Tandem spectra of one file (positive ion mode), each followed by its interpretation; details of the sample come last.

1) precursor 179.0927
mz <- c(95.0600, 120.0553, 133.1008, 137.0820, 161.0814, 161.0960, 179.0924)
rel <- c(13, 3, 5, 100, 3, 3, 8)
ann <- c("C5H7N2+ (loss of C3H4N2O)", NA, NA, "C6H9N4+ (loss of C2H2O)", NA, NA, "C8H11N4O+ (precursor)")
Result: The ion is C8H11N4O+. Confidence 1.00. RT 0.5 min.

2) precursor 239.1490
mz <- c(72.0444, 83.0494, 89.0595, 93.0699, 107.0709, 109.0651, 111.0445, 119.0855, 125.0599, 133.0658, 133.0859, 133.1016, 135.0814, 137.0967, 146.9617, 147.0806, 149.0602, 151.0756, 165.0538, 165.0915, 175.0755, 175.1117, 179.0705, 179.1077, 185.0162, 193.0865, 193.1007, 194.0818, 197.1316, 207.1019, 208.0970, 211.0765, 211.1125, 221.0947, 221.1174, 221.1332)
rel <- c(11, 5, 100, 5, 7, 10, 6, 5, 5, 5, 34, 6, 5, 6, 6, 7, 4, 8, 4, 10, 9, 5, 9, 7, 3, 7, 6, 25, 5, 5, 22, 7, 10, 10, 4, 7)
ann <- c(NA, "C5H7O+ (loss of C5H16O5)", "C4H9O2+ (loss of C6H14O4)", "C7H9+ (loss of C3H14O6)", "C4H11O3+ (loss of C6H12O3)", "C7H9O+ (loss of C3H14O5)", "C6H7O2+ (loss of C4H16O4)", "C9H11+ (loss of CH12O6)", "C7H9O2+ (loss of C3H14O4)", NA, "C6H13O3+ (loss of C4H10O3)", NA, "C9H11O+ (loss of CH12O5)", "C9H13O+ (loss of CH10O5)", NA, NA, NA, "C9H11O2+ (loss of CH12O4)", NA, NA, NA, NA, NA, NA, NA, NA, NA, NA, NA, NA, NA, NA, NA, NA, NA, NA)
Result: Likely formula C10H22O6 ([M+H]+, ion C10H23O6+). Likely class: Organooxygen compounds. Confidence 0.96. RT 1.0 min.
Chance of each structure for C10H22O6 [M+H]+: pentaethylene glycol, OCCOCCOCCOCCOCCO 0.30 | none of these 0.70

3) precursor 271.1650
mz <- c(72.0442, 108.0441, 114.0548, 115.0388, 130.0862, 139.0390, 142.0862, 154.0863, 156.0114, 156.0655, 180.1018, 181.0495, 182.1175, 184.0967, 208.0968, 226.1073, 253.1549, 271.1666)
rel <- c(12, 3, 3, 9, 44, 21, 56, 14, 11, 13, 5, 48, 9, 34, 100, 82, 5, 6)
ann <- c("C3H6NO+ (loss of C10H17NO3)", NA, NA, "C5H7O3+ (loss of C8H16N2O)", "C6H12NO2+ (loss of C7H11NO2)", "C7H7O3+ (loss of C6H16N2O)", "C7H12NO2+ (loss of C6H11NO2)", "C8H12NO2+ (loss of C5H11NO2)", NA, "C7H10NO3+ (loss of C6H13NO)", "C10H14NO2+ (loss of C3H9NO2)", NA, "C10H16NO2+ (loss of C3H7NO2)", "C9H14NO3+ (loss of C4H9NO)", "C11H14NO3+ (loss of C2H9NO)", "C11H16NO4+ (loss of C2H7N)", "C13H21N2O3+ (loss of H2O)", "C13H23N2O4+ (precursor)")
Result: Likely formula C13H22N2O4 ([M+H]+, ion C13H23N2O4+). Confidence 0.71. RT 0.9 min.
Chance of each structure for C13H22N2O4 [M+H]+: 2,4-diacetyl-N,N'-diethylpentanediamide, CCNC(=O)C(CC(C(C)=O)C(=O)NCC)C(C)=O 0.06 | CN(C)C(=O)CC(=O)CCCC(=O)CC(=O)N(C)C (in silico) 0.06 | none of these 0.88

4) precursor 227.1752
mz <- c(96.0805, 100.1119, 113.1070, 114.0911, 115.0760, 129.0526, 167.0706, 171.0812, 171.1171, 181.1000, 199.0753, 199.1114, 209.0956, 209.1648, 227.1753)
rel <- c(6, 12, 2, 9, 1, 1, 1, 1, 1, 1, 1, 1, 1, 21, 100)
ann <- c("C6H10N+ (loss of C6H13NO2)", "C6H14N+ (loss of C6H9NO2)", "C6H13N2+ (loss of C6H10O2)", "C6H12NO+ (loss of C6H11NO)", "C6H11O2+ (loss of C6H12N2)", NA, NA, NA, NA, NA, NA, NA, NA, "C12H21N2O+ (loss of H2O)", "C12H23N2O2+ (precursor)")
Result: The ion is C12H23N2O2+. Confidence 0.99. RT 1.5 min.

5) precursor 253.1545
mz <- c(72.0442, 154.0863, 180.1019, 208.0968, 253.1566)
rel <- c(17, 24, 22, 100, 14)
ann <- c("C3H6NO+ (loss of C10H15NO2)", "C8H12NO2+ (loss of C5H9NO)", "C10H14NO2+ (loss of C3H7NO)", "C11H14NO3+ (loss of C2H7N)", "C13H21N2O3+ (precursor)")
Result: Likely formula C13H20N2O3 ([M+H]+, ion C13H21N2O3+). Confidence 0.76. RT 1.3 min.
Chance of each structure for C13H20N2O3 [M+H]+: COc1ccc(OC(=O)N(C)C)c(CN(C)C)c1 0.06 | COc1ccc(CN(C)C)c(OC(=O)N(C)C)c1 0.04 | none of these 0.90

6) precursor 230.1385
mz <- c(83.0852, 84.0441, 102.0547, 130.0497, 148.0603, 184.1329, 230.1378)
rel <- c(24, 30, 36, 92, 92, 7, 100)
ann <- c("C6H11+ (loss of C5H9NO4)", "C4H6NO+ (loss of C7H14O3)", "C4H8NO2+ (loss of C7H12O2)", "C5H8NO3+ (loss of C6H12O)", "C5H10NO4+ (loss of C6H10)", "C10H18NO2+ (loss of CH2O2)", "C11H20NO4+ (precursor)")
Result: C11H19NO4, [M+H]+, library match (level 2). SMILES O=C(O)CCC(NC1CCCCC1)C(=O)O. RT 1.7 min.

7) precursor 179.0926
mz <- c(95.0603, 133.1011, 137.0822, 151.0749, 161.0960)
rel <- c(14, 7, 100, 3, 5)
ann <- c("C5H7N2+ (loss of C3H4N2O)", NA, "C6H9N4+ (loss of C2H2O)", NA, NA)
Result: Best ion formula, uncertain: C8H11N4O+. Confidence 0.82. RT 0.1 min.

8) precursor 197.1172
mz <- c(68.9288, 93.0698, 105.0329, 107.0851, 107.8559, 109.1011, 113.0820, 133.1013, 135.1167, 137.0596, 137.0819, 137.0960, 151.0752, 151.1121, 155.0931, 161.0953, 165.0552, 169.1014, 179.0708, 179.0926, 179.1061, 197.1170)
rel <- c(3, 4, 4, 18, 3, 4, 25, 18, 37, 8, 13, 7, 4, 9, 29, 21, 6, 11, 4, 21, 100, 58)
ann <- c(NA, "C7H9+ (loss of C4H8O3)", NA, "C8H11+ (loss of C3H6O3)", NA, "C8H13+ (loss of C3H4O3)", NA, "C10H13+ (loss of CH2O2 + H2O)", "C10H15+ (loss of CH2O3)", "C8H9O2+ (loss of C3H8O)", NA, "C9H13O+ (loss of C2H4O2)", "C9H11O2+ (loss of C2H6O)", "C10H15O+ (loss of CH2O2)", NA, "C11H13O+ (loss of 2 H2O)", NA, NA, NA, NA, "C11H15O2+ (loss of H2O)", "C11H17O3+ (precursor)")
Result: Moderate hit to Loliolide, CC1(C)CC(O)CC2(C)OC(=O)C=C12; C11H16O3 as [M+H]+. The formula is firmer than the structure. Class: Organoheterocyclic compounds > Benzofurans. RT 0.2 min.

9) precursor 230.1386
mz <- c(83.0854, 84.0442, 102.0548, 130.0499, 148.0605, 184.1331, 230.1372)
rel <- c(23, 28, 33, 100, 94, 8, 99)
ann <- c("C6H11+ (loss of C5H9NO4)", "C4H6NO+ (loss of C7H14O3)", "C4H8NO2+ (loss of C7H12O2)", "C5H8NO3+ (loss of C6H12O)", "C5H10NO4+ (loss of C6H10)", "C10H18NO2+ (loss of CH2O2)", "C11H20NO4+ (precursor)")
Result: [M+H]+ of C11H19NO4; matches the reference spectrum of O=C(O)CCC(NC1CCCCC1)C(=O)O. A positional isomer or stereoisomer could give the same spectrum. RT 1.4 min.

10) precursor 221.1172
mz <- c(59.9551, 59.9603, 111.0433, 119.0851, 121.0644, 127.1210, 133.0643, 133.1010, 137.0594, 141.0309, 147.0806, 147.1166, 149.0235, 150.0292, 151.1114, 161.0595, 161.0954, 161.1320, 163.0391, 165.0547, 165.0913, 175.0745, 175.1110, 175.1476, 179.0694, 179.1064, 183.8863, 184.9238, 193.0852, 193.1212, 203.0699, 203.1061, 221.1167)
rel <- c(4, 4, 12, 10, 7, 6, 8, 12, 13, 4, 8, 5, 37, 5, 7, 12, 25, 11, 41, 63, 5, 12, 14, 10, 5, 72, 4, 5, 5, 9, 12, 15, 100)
ann <- c(NA, NA, "C6H7O2+ (loss of C7H10O)", "C9H11+ (loss of C4H6O3)", "C8H9O+ (loss of C5H8O2)", NA, "C9H9O+ (loss of C4H8O2)", "C10H13+ (loss of C3H4O3)", "C8H9O2+ (loss of C5H8O)", NA, "C10H11O+ (loss of C3H6O2)", "C11H15+ (loss of C2H2O3)", "C8H5O3+ (loss of C5H12)", NA, "C10H15O+ (loss of C3H2O2)", "C10H9O2+ (loss of C3H8O)", "C11H13O+ (loss of C2H4O2)", NA, "C9H7O3+ (loss of C4H10)", "C9H9O3+ (loss of C4H8)", "C10H13O2+ (loss of C3H4O)", "C11H11O2+ (loss of C2H6O)", "C12H15O+ (loss of CH2O2)", NA, "C10H11O3+ (loss of C3H6)", "C11H15O2+ (loss of C2H2O)", NA, NA, "C11H13O3+ (loss of C2H4)", "C12H17O2+ (loss of CO)", NA, "C13H15O2+ (loss of H2O)", "C13H17O3+ (precursor)")
Result: The ion is C13H17O3+. Confidence 1.00. RT 0.5 min.

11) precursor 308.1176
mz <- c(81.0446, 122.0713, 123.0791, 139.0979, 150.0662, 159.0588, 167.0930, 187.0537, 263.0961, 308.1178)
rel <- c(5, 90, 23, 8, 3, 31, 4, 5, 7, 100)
ann <- c("C4H5N2+", "C6H8N3+ (loss of C7H10N2O2S)", "C6H9N3+•", "C6H11N4+ (loss of C7H7NO2S)", NA, "C6H11N2OS+ (loss of C7H7N3O)", "C7H11N4O+ (loss of C6H7NOS)", "C7H11N2O2S+ (loss of C6H7N3)", "C12H15N4OS+ (loss of CH3NO)", "C13H18N5O2S+ (precursor)")
Result: The ion is C13H18N5O2S+. Confidence 0.91. RT 1.1 min.

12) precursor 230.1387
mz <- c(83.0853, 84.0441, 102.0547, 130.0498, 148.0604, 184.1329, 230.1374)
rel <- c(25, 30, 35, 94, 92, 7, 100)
ann <- c("C6H11+ (loss of C5H9NO4)", "C4H6NO+ (loss of C7H14O3)", "C4H8NO2+ (loss of C7H12O2)", "C5H8NO3+ (loss of C6H12O)", "C5H10NO4+ (loss of C6H10)", "C10H18NO2+ (loss of CH2O2)", "C11H20NO4+ (precursor)")
Result: [M+H]+ of C11H19NO4; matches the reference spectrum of O=C(O)CCC(NC1CCCCC1)C(=O)O. RT 1.5 min.

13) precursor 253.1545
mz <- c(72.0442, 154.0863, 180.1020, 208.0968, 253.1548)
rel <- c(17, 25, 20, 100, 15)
ann <- c("C3H6NO+ (loss of C10H15NO2)", "C8H12NO2+ (loss of C5H9NO)", "C10H14NO2+ (loss of C3H7NO)", "C11H14NO3+ (loss of C2H7N)", "C13H21N2O3+ (precursor)")
Result: Likely formula C13H20N2O3 ([M+H]+, ion C13H21N2O3+). Confidence 0.76. RT 1.4 min.
Chance of each structure for C13H20N2O3 [M+H]+: COc1ccc(OC(=O)N(C)C)c(CN(C)C)c1 0.06 | COc1ccc(CN(C)C)c(OC(=O)N(C)C)c1 0.04 | none of these 0.90

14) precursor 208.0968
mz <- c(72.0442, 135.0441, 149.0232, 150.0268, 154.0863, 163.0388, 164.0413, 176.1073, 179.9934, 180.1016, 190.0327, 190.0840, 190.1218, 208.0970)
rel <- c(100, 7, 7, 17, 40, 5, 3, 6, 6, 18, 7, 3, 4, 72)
ann <- c("C3H6NO+ (loss of C8H8O2)", "C8H7O2+ (loss of C3H7NO)", "C8H5O3+ (loss of C3H9N)", NA, "C8H12NO2+ (loss of C3H2O)", "C9H7O3+ (loss of C2H7N)", NA, NA, NA, "C10H14NO2+ (loss of CO)", NA, NA, NA, "C11H14NO3+ (precursor)")
Result: The ion is C11H14NO3+. Confidence 1.00. RT 1.0 min.

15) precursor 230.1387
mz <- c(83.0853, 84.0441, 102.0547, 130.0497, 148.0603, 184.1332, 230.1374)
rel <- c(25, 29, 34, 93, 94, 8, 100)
ann <- c("C6H11+ (loss of C5H9NO4)", "C4H6NO+ (loss of C7H14O3)", "C4H8NO2+ (loss of C7H12O2)", "C5H8NO3+ (loss of C6H12O)", "C5H10NO4+ (loss of C6H10)", "C10H18NO2+ (loss of CH2O2)", "C11H20NO4+ (precursor)")
Result: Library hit: C1CCCC(NC(CCC(=O)O)C(=O)O)C1; C11H19NO4; [M+H]+. RT 1.6 min.

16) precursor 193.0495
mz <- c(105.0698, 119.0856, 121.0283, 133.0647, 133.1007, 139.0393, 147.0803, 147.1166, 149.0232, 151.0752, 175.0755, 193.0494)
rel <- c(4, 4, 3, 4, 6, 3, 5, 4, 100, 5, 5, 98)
ann <- c(NA, NA, NA, NA, NA, NA, NA, NA, "C8H5O3+ (loss of C2H4O)", NA, NA, "C10H9O4+ (precursor)")
Result: The ion is C10H9O4+. Confidence 0.98. RT 0.6 min.
Chance of each structure: 4-[(2-hydroxyethoxy)carbonyl]benzoic acid, O=C(O)c1ccc(C(=O)OCCO)cc1 as [M+H-H2O]+ 0.14 | 3,4-dihydro-2,5-benzodioxocine-1,6-dione, O=C1OCCOC(=O)c2ccccc21 as [M+H]+ 0.09 | 3,6-dioxabicyclo[6.3.1]dodeca-1(12),8,10-triene-2,7-dione, O=C1OCCOC(=O)c2cccc1c2 as [M+H]+ 0.07 | 3,6-dioxabicyclo[6.2.2]dodeca-1(10),8,11-triene-2,7-dione, O=C1OCCOC(=O)c2ccc1cc2 as [M+H]+ 0.05 | none of these 0.65

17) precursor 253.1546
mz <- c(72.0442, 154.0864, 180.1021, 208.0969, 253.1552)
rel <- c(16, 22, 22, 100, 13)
ann <- c("C3H6NO+ (loss of C10H15NO2)", "C8H12NO2+ (loss of C5H9NO)", "C10H14NO2+ (loss of C3H7NO)", "C11H14NO3+ (loss of C2H7N)", "C13H21N2O3+ (precursor)")
Result: Likely formula C13H20N2O3 ([M+H]+, ion C13H21N2O3+). Confidence 0.76. RT 1.6 min.
Chance of each structure for C13H20N2O3 [M+H]+: COc1ccc(OC(=O)N(C)C)c(CN(C)C)c1 0.06 | COc1ccc(CN(C)C)c(OC(=O)N(C)C)c1 0.04 | none of these 0.90

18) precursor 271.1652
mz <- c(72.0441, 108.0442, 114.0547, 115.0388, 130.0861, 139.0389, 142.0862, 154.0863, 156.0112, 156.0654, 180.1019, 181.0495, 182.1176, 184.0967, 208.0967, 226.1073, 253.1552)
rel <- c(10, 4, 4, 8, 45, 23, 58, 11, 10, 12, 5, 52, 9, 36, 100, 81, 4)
ann <- c("C3H6NO+ (loss of C10H17NO3)", NA, NA, "C5H7O3+ (loss of C8H16N2O)", "C6H12NO2+ (loss of C7H11NO2)", "C7H7O3+ (loss of C6H16N2O)", "C7H12NO2+ (loss of C6H11NO2)", "C8H12NO2+ (loss of C5H11NO2)", NA, "C7H10NO3+ (loss of C6H13NO)", "C10H14NO2+ (loss of C3H9NO2)", NA, "C10H16NO2+ (loss of C3H7NO2)", "C9H14NO3+ (loss of C4H9NO)", "C11H14NO3+ (loss of C2H9NO)", "C11H16NO4+ (loss of C2H7N)", "C13H21N2O3+ (loss of H2O)")
Result: Likely formula C13H22N2O4 ([M+H]+, ion C13H23N2O4+). Confidence 0.71. RT 0.9 min.
Chance of each structure for C13H22N2O4 [M+H]+: 2,4-diacetyl-N,N'-diethylpentanediamide, CCNC(=O)C(CC(C(C)=O)C(=O)NCC)C(C)=O 0.06 | CN(C)C(=O)CC(=O)CCCC(=O)CC(=O)N(C)C (in silico) 0.06 | none of these 0.88

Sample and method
Source given for the study: environmental samples
Mass spectrometer: Q Exactive
Preparation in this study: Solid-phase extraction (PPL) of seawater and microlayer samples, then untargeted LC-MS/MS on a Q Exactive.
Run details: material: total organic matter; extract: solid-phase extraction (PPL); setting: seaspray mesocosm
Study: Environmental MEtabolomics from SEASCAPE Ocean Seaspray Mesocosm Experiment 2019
